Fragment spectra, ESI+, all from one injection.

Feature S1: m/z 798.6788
798.6817   44 [C47H92NO8+ precursor], 780.6708   100 [C47H90NO7+], 636.6277   6 [C41H82NO3+], 618.6186   42 [C41H80NO2+], 600.6073   11 [C41H78NO+], 282.2785   2, 264.2686   20 [C18H34N+]
Call: Composition C47H92NO8+; not identified further. Class: Sphingolipids. RT 490 s.

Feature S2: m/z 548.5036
548.5024   63 [C35H66NO3+ precursor], 531.4764   20 [C35H63O3+], 475.4131   92 [C31H55O3+], 419.3513   100 [C27H47O3+], 219.1735   5 [C15H23O+], 205.1217   5 [C13H17O2+], 167.0701   34 [C9H11O3+], 163.1111   10 [C11H15O+], 149.0596   58 [C9H9O2+], 121.0646   2, 107.0497   15 [C7H7O+]
Call: Composition C35H66NO3+; not identified further. Class: Fatty Acyls. RT 492 s.

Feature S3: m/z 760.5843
760.5823   100 [C42H83NO8P+ precursor], 668.6436   4, 668.5922   15, 668.5561   1, 650.6401   2, 646.6193   1, 646.5375   1 [C40H72NO5+], 628.6020   3, 619.5975   4, 589.5190   2 [C38H69O4+], 576.5381   1, 264.2631   1, 262.2488   1, 185.0751   1, 184.0721   23 [C5H15NO4P+]
Call: [M+H]+ of PC 34:1, C42H82NO8P (rule-based lipid annotation). Only the total of carbons and double bonds is known. RT 493 s.

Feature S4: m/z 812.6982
794.6851   100 [C48H92NO7+], 794.6104   2, 671.6285   32 [C45H83O3+], 650.6428   5 [C42H84NO3+], 632.6320   39 [C42H82NO2+], 616.6359   2, 614.6211   11 [C42H80NO+], 282.2780   2, 264.2672   21 [C18H34N+], 184.0722   8
Call: Likely formula C48H93NO8 ([M+H]+, ion C48H94NO8+). Class: Sphingolipids. RT 509 s.

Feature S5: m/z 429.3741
429.3718   100 [C29H49O2+ precursor], 414.3411   1, 411.3572   1, 401.3392   2 [C27H45O2+], 384.3330   1, 383.3299   4 [C27H43O+], 317.2373   3, 247.1720   2, 239.1551   1, 219.1472   1, 215.1385   1, 205.1210   7 [C13H17O2+], 191.1446   1, 191.1072   5 [C12H15O2+], 189.1284   1, 187.1113   1, 177.0895   2 [C11H13O2+], 175.1125   1, 173.0892   1, 165.0905   33 [C10H13O2+], 163.1127   6, 160.0905   1, 149.0936   3, 147.0569   1, 137.0923   1, 88.1119   1, 57.0755   1
Call: Composition C29H49O2+; not identified further. Class: Prenol lipids. RT 510 s.
Ranked candidates for C29H48O2 [M+H]+: Cc1c(C)c2c(c(C)c1O)CCC(C)(C=CCC(C)CCCC(C)CCCC(C)C)O2 26% | something else 74%

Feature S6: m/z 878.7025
878.7017   100 [C52H97NO7P+ precursor], 875.8834   1, 828.6868   12 [C48H95NO7P+], 828.5508   2, 810.7108   1, 184.0726   13 [C5H15NO4P+]
Call: [M+H]+ of PC O-44:5, C52H96NO7P (rule-based lipid annotation). RT 512 s.

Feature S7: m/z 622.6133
622.6109   19 [C40H80NO3+ precursor], 604.6005   100 [C40H78NO2+], 586.5889   7 [C40H76NO+], 574.5969   3, 436.3426   7, 391.2833   7, 282.2783   7 [C18H36NO+], 264.2683   41 [C18H34N+], 252.2665   5 [C17H34N+], 250.2528   3, 236.2344   3, 149.0225   5
Call: Level 3: Cer 18:1;O2/22:0 | C40H79NO3 | [M+H]+. RT 513 s.

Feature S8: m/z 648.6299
648.6263   22 [C42H82NO3+ precursor], 645.5952   16, 645.5435   21, 644.5931   13, 630.6158   100 [C42H80NO2+], 612.6058   9 [C42H78NO+], 282.2766   6 [C18H36NO+], 264.2674   41 [C18H34N+], 252.2684   3
Call: Fragments are those of a ceramide. Mass fits Cer 18:1;O2/24:1, C42H81NO3, as [M+H]+. RT 513 s.

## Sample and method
Sample origin: Mus musculus
Preparation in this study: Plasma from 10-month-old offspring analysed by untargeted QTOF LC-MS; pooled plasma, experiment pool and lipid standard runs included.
Sample: material: plasma; time: 10 months; treatment: maternal Western high-fat diet, no BPA
Dataset: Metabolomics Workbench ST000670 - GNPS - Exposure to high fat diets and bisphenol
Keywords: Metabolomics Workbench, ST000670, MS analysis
